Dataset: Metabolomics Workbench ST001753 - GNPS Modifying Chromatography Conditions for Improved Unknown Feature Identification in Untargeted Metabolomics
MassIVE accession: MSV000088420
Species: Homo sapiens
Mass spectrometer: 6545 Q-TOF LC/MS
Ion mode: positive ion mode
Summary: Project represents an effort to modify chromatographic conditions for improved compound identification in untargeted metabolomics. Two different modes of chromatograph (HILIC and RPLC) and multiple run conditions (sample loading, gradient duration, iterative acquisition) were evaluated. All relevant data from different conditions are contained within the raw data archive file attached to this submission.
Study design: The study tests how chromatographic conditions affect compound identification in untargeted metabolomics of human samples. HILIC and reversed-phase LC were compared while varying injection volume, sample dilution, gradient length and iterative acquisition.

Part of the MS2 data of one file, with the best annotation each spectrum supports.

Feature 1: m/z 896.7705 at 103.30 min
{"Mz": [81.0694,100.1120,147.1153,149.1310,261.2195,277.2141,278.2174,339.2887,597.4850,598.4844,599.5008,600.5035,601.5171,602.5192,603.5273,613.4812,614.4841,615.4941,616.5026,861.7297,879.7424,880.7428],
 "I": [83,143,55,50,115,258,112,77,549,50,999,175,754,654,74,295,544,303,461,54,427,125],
 "assignment": ["C6H9+","","C11H15+","C11H17+","C18H29O+","C18H29O2+","","C21H39O3+","C39H65O4+","C38H64NO4+","C39H67O4+","","C39H69O4+","","","C39H65O5+","","C39H67O5+","","C57H97O5+ loss of H2O + NH3","C57H99O6+ loss of NH3",""]}
Assignment: Ion formula C57H102NO6+; adduct and structure open. Class: Glycerolipids. (p = 0.99)

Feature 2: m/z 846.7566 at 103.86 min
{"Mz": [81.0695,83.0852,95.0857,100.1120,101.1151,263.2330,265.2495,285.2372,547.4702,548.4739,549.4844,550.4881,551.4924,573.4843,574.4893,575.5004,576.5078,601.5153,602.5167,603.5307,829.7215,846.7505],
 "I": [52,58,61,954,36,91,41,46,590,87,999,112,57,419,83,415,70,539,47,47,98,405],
 "assignment": ["C6H9+","C6H11+","C7H11+","","","","C18H33O+","","C35H63O4+","","C35H65O4+","","","C37H65O4+","","C37H67O4+","","C39H69O4+","","C39H71O4+","C53H97O6+ loss of NH3","C53H100NO6+ precursor"]}
Assignment: Ion formula C53H100NO6+; adduct and structure open. Class: Glycerolipids. (p = 1.00)

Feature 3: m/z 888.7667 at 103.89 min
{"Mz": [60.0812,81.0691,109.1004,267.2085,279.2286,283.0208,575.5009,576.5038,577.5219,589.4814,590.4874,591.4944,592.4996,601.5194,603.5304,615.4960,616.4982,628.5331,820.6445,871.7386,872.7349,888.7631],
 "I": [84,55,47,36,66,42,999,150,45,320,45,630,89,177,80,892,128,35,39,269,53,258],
 "assignment": ["","C6H9+","C8H13+","","C18H31O2+","","C37H67O4+","","C37H69O4+","C37H65O5+","","C37H67O5+","","C39H69O4+","C39H71O4+","C39H67O5+","","","","C55H99O7+ loss of NH3","C54H98NO7+ loss of CH4","C55H102NO7+ precursor"]}
Assignment: Ion formula C55H102NO7+; adduct and structure open. Class: Glycerolipids. (p = 0.99)

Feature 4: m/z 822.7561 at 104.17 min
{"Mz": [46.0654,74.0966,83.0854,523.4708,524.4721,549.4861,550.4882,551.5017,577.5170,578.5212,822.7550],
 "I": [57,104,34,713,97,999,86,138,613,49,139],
 "assignment": ["","","","C33H63O4+","","C35H65O4+","","C35H67O4+","C37H69O4+","","C51H100NO6+ precursor"]}
Assignment: Ion formula C51H100NO6+; adduct and structure open. Class: Glycerolipids. (p = 1.00)

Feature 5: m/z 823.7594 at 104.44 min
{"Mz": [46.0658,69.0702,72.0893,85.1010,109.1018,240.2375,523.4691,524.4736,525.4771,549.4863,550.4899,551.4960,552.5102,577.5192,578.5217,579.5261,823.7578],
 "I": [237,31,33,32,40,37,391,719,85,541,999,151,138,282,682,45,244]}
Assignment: No confident match or formula.

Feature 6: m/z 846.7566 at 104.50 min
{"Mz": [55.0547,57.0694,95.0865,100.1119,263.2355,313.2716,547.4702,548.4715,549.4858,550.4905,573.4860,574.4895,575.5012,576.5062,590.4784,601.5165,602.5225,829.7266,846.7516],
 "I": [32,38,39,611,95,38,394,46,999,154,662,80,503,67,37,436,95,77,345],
 "assignment": ["","","","","C18H31O+","","C35H63O4+","","C35H65O4+","","C37H65O4+","","C37H67O4+","","","C39H69O4+","","C53H97O6+ loss of NH3","C53H100NO6+ precursor"]}
Assignment: Ion formula C53H100NO6+; adduct and structure open. Class: Glycerolipids. (p = 1.00)

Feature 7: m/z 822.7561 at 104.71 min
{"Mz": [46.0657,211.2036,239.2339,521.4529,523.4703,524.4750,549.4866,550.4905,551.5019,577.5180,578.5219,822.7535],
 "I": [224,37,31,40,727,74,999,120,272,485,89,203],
 "assignment": ["","","","C33H61O4+","C33H63O4+","","C35H65O4+","","C35H67O4+","C37H69O4+","","C51H100NO6+ precursor"]}
Assignment: Ion formula C51H100NO6+; adduct and structure open. Class: Glycerolipids. (p = 1.00)

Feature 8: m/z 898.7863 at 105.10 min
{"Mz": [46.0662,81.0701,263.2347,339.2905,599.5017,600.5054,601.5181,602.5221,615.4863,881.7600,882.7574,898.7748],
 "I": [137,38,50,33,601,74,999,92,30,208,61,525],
 "assignment": ["","","C18H31O+","","C39H67O4+","","C39H69O4+","","","C57H101O6+ loss of NH3","C56H100NO6+ loss of CH4","C57H104NO6+ precursor"]}
Assignment: Ion formula C57H104NO6+; adduct and structure open. Class: Glycerolipids. (p = 0.99)

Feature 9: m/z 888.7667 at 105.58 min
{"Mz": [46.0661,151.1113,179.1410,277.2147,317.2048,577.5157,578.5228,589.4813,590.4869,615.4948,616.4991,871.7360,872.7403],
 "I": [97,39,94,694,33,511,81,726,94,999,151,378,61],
 "assignment": ["","","C12H19O+","C18H29O2+","","C37H69O4+","","C37H65O5+","","C39H67O5+","","C55H99O7+ loss of NH3",""]}
Assignment: Ion formula C55H102NO7+; adduct and structure open. (p = 0.99)

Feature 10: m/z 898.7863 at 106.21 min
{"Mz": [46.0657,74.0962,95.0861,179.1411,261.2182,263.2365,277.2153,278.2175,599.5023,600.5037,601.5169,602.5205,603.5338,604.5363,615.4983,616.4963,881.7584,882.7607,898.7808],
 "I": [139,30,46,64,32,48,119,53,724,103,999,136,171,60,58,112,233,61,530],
 "assignment": ["","","C7H11+","C12H19O+","","C18H31O+","C18H29O2+","","C39H67O4+","","C39H69O4+","","C39H71O4+","","C39H67O5+","C38H66NO5+","C57H101O6+ loss of NH3","","C57H104NO6+ precursor"]}
Assignment: Ion formula C57H104NO6+; adduct and structure open. Class: Glycerolipids. (p = 0.99)

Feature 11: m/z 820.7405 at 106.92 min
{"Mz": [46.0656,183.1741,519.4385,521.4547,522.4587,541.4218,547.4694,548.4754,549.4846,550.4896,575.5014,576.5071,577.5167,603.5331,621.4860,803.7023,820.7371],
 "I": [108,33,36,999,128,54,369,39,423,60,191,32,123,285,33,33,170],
 "assignment": ["","","","C33H61O4+","","","C35H63O4+","","C35H65O4+","","C37H67O4+","","C37H69O4+","C39H71O4+","","","C51H98NO6+ precursor"]}
Assignment: Ion formula C51H98NO6+; adduct and structure open. Class: Glycerolipids. (p = 0.99)

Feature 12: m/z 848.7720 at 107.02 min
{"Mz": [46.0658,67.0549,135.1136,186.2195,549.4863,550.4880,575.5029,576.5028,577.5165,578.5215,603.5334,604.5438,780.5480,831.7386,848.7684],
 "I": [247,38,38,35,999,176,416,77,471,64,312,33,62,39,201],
 "assignment": ["","","","","C35H65O4+","","C37H67O4+","C36H66NO4+","C37H69O4+","","C39H71O4+","","","","C53H102NO6+ precursor"]}
Assignment: Ion formula C53H102NO6+; adduct and structure open. Class: Glycerolipids. (p = 1.00)

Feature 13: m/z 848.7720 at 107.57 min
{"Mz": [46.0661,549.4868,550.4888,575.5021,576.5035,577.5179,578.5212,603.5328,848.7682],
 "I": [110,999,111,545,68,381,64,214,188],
 "assignment": ["","C35H65O4+","","C37H67O4+","","C37H69O4+","","C39H71O4+","C53H102NO6+ precursor"]}
Assignment: Ion formula C53H102NO6+; adduct and structure open. Class: Glycerolipids. (p = 1.00)

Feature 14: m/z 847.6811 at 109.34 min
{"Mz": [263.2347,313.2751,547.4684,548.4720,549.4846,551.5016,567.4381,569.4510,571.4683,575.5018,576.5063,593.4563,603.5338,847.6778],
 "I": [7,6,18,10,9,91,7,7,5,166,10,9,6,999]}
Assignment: Tentative composition C53H92NaO6+.

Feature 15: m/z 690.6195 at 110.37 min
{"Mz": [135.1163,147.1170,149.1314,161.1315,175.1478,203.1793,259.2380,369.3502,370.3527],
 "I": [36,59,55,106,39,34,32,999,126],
 "assignment": ["","C11H15+","C11H17+","C12H17+","","","","C27H45+",""]}
Assignment: Level 3: CE 20:4 | C47H76O2 | [M+NH4]+.

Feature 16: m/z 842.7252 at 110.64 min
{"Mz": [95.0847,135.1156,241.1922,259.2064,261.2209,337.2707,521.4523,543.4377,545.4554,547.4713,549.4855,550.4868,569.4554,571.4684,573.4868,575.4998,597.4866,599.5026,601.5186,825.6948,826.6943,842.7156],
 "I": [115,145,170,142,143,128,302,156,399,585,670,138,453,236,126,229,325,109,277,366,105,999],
 "assignment": ["C7H11+","C10H15+","","C18H27O+","C18H29O+","C21H37O3+","C33H61O4+","C35H59O4+","C35H61O4+","C35H63O4+","C35H65O4+","","C37H61O4+","C37H63O4+","C37H65O4+","C37H67O4+","C39H65O4+","C39H67O4+","C39H69O4+","C53H93O6+ loss of NH3","C52H92NO6+ loss of CH4","C53H96NO6+ precursor"]}
Assignment: Ion formula C53H96NO6+; adduct and structure open. (p = 0.98)

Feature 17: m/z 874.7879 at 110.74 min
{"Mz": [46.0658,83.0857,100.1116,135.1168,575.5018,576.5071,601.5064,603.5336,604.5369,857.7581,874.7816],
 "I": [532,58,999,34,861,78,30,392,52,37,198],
 "assignment": ["","C6H11+","","","C37H67O4+","","","C39H71O4+","","","C55H104NO6+ precursor"]}
Assignment: Ion formula C55H104NO6+; adduct and structure open. Class: Glycerolipids. (p = 0.99)

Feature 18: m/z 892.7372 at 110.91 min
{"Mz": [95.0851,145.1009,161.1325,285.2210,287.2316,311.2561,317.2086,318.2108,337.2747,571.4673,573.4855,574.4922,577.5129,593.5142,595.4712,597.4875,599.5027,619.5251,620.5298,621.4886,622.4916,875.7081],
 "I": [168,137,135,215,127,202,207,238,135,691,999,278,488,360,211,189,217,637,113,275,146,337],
 "assignment": ["C7H11+","C11H13+","C12H17+","C20H29O+","","C19H35O3+","C20H29O3+","","C21H37O3+","C37H63O4+","C37H65O4+","C40H64NO+","C37H69O4+","C37H69O5+","C39H63O4+","C39H65O4+","C39H67O4+","C39H71O5+","","C41H65O4+","","C57H95O6+ loss of NH3"]}
Assignment: Ion formula C57H98NO6+; adduct and structure open. Class: Glycerolipids. (p = 0.98)

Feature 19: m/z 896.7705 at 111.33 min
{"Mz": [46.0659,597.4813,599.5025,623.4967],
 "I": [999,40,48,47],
 "assignment": ["","","C39H67O4+","C41H67O4+"]}
Assignment: Ion formula C57H102NO6+; adduct and structure open. Class: Glycerolipids. (p = 0.96)

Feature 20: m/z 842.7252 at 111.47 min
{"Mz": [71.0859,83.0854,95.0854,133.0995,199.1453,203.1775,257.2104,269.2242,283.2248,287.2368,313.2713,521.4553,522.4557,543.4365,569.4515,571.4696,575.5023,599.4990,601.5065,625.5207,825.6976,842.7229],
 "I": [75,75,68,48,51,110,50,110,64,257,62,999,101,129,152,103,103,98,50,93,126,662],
 "assignment": ["C5H11+","C6H11+","C7H11+","C10H13+","","C15H23+","C15H29O3+","C20H29+","C17H31O3+","C20H31O+","C19H37O3+","C33H61O4+","","C35H59O4+","C37H61O4+","C37H63O4+","C37H67O4+","C39H67O4+","","C41H69O4+","C53H93O6+ loss of NH3","C53H96NO6+ precursor"]}
Assignment: C53H96NO6+; most likely C53H92O6 as [M+NH4]+. No structure assigned. Class: Glycerolipids. (p = 0.95)

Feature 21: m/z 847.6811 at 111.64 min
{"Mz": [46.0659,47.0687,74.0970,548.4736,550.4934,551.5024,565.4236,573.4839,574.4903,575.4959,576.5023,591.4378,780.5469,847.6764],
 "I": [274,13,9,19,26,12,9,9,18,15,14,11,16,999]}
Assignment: Unassigned.

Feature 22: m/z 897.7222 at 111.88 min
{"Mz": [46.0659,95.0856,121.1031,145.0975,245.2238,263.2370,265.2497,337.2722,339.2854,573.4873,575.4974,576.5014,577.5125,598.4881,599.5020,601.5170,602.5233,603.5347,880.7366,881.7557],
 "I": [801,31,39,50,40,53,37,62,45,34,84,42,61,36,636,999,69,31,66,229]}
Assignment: Not annotated.

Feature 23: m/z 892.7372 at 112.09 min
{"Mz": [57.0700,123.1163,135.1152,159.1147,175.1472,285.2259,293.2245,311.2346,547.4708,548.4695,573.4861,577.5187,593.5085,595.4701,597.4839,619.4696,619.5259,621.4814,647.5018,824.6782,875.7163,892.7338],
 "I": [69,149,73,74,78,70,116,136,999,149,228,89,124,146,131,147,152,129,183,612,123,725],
 "assignment": ["C4H9+","C9H15+","C10H15+","","C13H19+","","C22H29+","C22H31O+","C35H63O4+","C34H62NO4+","C37H65O4+","C37H69O4+","C37H69O5+","C39H63O4+","C39H65O4+","C41H63O4+","C39H71O5+","C41H65O4+","C43H67O4+","C52H90NO6+ loss of C5H8","C57H95O6+ loss of NH3","C57H98NO6+ precursor"]}
Assignment: Ion formula C57H98NO6+; adduct and structure open. Class: Glycerolipids. (p = 0.98)

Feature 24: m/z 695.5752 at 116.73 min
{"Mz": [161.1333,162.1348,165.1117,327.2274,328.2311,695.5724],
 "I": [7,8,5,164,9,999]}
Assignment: No confident match or formula.

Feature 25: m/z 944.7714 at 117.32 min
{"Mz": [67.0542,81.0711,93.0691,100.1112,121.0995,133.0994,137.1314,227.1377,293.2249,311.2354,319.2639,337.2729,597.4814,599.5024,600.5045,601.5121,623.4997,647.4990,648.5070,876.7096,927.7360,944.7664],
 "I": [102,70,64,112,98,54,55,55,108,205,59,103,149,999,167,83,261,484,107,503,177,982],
 "assignment": ["C5H7+","C6H9+","C7H9+","","C9H13+","C10H13+","C10H17+","","C22H29+","C22H31O+","C21H35O2+","C21H37O3+","C39H65O4+","C39H67O4+","","C39H69O4+","C41H67O4+","C43H67O4+","","C56H94NO6+ loss of C5H8","C61H99O6+ loss of NH3","C61H102NO6+ precursor"]}
Assignment: Ion formula C61H102NO6+; adduct and structure open. Class: Glycerolipids. (p = 0.99)
